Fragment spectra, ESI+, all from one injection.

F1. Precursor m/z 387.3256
69.070 | 11 "C5H9+"
81.070 | 34 "C6H9+"
83.085 | 16 "C6H11+"
93.069 | 15 "C7H9+"
95.085 | 62 "C7H11+"
97.101 | 16 "C7H13+"
105.069 | 12 "C8H9+"
107.086 | 35 "C8H11+"
109.101 | 72 "C8H13+"
111.116 | 11 "C8H15+"
119.085 | 18 "C9H11+"
121.101 | 56 "C9H13+"
123.117 | 50 "C9H15+"
127.075 | 13 "C7H11O2+"
133.101 | 27 "C10H13+"
135.117 | 65 "C10H15+"
137.133 | 21 "C10H17+"
147.117 | 34 "C11H15+"
149.133 | 79 "C11H17+"
159.116 | 12 "C12H15+"
161.132 | 30 "C12H17+"
163.148 | 65 "C12H19+"
175.148 | 22 "C13H19+"
177.164 | 34 "C13H21+"
189.163 | 22 "C14H21+"
191.179 | 17 "C14H23+"
203.179 | 29 "C15H23+"
205.195 | 18 "C15H25+"
217.195 | 21 "C16H25+"
235.169 | 12 "C15H23O2+"
249.184 | 10 "C16H25O2+"
263.200 | 12 "C17H27O2+"
277.216 | 13 "C18H29O2+"
317.246 | 12
331.263 | 15 "C22H35O2+"
387.327 | 100 "precursor"
Assignment: The ion is C26H43O2+. tR 21.4 min.

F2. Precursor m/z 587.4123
149.023 | 11 "C8H5O3+"
193.048 | 3
199.092 | 2
207.064 | 2
217.083 | 3
275.110 | 4 "C10H20NaO7+"
341.064 | 3
411.312 | 4
419.222 | 3
443.296 | 4
529.750 | 1
587.412 | 100 "precursor"
Assignment: Ion C30H60NaO9+, likely [M+Na]+ of C30H60O9; structure open. Likely class: Carboxylic acids and derivatives. Another ion of the same compound would help confirm this. tR 21.2 min.

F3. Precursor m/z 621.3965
95.085 | 1 "C7H11+"
139.073 | 1 "C6H12NaO2+"
169.046 | 1 "C6H10NaO4+"
199.093 | 2
213.072 | 2
241.104 | 2 "C10H18NaO5+"
258.104 | 1
301.124 | 2
357.188 | 2 "C16H30NaO7+"
445.293 | 3 "C25H42NaO5+"
477.282 | 19 "C25H42NaO7+"
478.283 | 3
495.255 | 3 "C24H40NaO9+"
533.347 | 3 "C31H49O7+"
534.351 | 2
535.287 | 7 "C27H44NaO9+"
621.397 | 100 "precursor"
Assignment: Ion C33H58NaO9+, likely [M+Na]+ of C33H58O9; structure open. Likely class: Benzene and substituted derivatives. tR 21.2 min.

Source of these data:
Source given for the study: environmental samples
MS platform: Q Exactive
Preparation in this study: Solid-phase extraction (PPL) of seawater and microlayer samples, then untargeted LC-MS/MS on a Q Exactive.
Material: filter
Setting: seaspray mesocosm
Extract: solid-phase extraction (PPL)
Data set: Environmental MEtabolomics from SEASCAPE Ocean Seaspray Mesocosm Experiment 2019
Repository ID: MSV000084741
